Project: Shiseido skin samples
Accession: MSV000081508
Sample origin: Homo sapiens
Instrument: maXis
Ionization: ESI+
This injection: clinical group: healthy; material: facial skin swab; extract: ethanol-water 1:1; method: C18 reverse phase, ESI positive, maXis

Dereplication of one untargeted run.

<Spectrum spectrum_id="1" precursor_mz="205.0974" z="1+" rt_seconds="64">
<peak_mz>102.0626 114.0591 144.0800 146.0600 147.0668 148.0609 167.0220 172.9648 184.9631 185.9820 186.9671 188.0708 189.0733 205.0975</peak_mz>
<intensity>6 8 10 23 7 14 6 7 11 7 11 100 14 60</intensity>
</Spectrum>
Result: C11H13N2O2+; most likely C11H12N2O2 as [M+H]+. No structure assigned.
Structure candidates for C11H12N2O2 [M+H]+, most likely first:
Tryptophan, NC(Cc1c[nH]c2ccccc12)C(=O)O (0.26)
2-(1H-indol-3-ylmethylamino)acetic acid, O=C(O)CNCc1c[nH]c2ccccc12 (0.04)
none of these (0.70)
Peak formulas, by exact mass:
m/z 144.0800 C10H10N+ (CH3NO2 lost)
m/z 146.0600 C9H8NO+ (C2H5NO lost)
m/z 188.0708 C11H10NO2+ (NH3 lost)
m/z 205.0975 precursor

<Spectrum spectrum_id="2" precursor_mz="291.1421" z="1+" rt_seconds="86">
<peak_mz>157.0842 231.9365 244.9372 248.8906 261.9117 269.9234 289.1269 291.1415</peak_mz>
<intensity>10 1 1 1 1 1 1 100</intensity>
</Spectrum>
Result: C11H24NaO7+; most likely C11H24O7 as [M+Na]+. No structure assigned. This ion alone may not settle the call.

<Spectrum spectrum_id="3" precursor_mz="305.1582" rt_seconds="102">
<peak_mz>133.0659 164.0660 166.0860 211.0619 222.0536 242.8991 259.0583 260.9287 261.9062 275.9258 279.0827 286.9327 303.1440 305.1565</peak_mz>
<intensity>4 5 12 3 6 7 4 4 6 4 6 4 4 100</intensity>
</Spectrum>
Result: No confident match or formula.

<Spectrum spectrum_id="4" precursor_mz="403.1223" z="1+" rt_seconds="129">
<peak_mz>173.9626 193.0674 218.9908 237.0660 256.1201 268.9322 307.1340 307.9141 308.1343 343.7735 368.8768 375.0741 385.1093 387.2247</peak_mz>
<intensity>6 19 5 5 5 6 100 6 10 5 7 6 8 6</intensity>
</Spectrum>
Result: C21H21ClFN2O3+ fits the precursor and fragments; [M+H]+ of C21H20ClFN2O3. Structure not assigned.
Peak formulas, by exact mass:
m/z 193.0674 C11H10FO2+
m/z 385.1093 C21H19ClFN2O2+ (H2O lost)

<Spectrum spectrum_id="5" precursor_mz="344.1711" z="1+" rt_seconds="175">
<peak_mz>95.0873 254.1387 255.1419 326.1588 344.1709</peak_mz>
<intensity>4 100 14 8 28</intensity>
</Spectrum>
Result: Formula C16H25NO7 ([M+H]+), rings plus double bonds: 5. No structure assigned.
Peak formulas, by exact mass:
m/z 254.1387 C13H20NO4+ (C3H6O3 lost)
m/z 326.1588 C16H24NO6+ (H2O lost)
m/z 344.1709 precursor

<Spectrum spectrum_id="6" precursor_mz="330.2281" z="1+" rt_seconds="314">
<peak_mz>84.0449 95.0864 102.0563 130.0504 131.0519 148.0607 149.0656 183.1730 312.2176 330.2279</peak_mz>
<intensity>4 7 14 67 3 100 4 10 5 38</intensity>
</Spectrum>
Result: Neutral formula C17H31NO5 ([M+H]+); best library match glutamate dodecanoic acid, SMILES CCCCCCCCCCCC(=O)NC(CCC(=O)O)C(=O)O. Branching and double-bond position are not determined by this spectrum.
Peak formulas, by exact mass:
m/z 84.0449 C4H6NO+
m/z 95.0864 C7H11+
m/z 102.0563 C4H8NO2+
m/z 130.0504 C5H8NO3+
m/z 148.0607 C5H10NO4+
m/z 183.1730 C12H23O+
m/z 312.2176 C17H30NO4+ (H2O lost)
m/z 330.2279 precursor

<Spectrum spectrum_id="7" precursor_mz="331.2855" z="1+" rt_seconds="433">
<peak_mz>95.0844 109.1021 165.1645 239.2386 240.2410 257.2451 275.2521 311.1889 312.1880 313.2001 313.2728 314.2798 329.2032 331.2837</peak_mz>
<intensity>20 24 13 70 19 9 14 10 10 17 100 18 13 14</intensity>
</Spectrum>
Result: C19H39O4+; most likely C19H38O4 as [M+H]+. No structure assigned.
Peak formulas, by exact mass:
m/z 95.0844 C7H11+
m/z 109.1021 C8H13+
m/z 165.1645 C12H21+
m/z 239.2386 C16H31O+ (C3H8O3 lost)
m/z 257.2451 C16H33O2+ (C3H6O2 lost)
m/z 313.2728 C19H37O3+ (H2O lost)
m/z 331.2837 precursor

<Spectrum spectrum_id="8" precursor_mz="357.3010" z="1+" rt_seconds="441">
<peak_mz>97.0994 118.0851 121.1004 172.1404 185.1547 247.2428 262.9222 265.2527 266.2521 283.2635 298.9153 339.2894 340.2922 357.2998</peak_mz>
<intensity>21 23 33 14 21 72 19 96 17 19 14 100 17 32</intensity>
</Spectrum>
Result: The ion is C21H41O4+.
Peak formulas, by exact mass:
m/z 97.0994 C7H13+
m/z 121.1004 C9H13+
m/z 185.1547 C11H21O2+
m/z 247.2428 C18H31+
m/z 265.2527 C18H33O+ (C3H8O3 lost)
m/z 283.2635 C18H35O2+ (C3H6O2 lost)
m/z 339.2894 C21H39O3+ (H2O lost)
m/z 357.2998 precursor
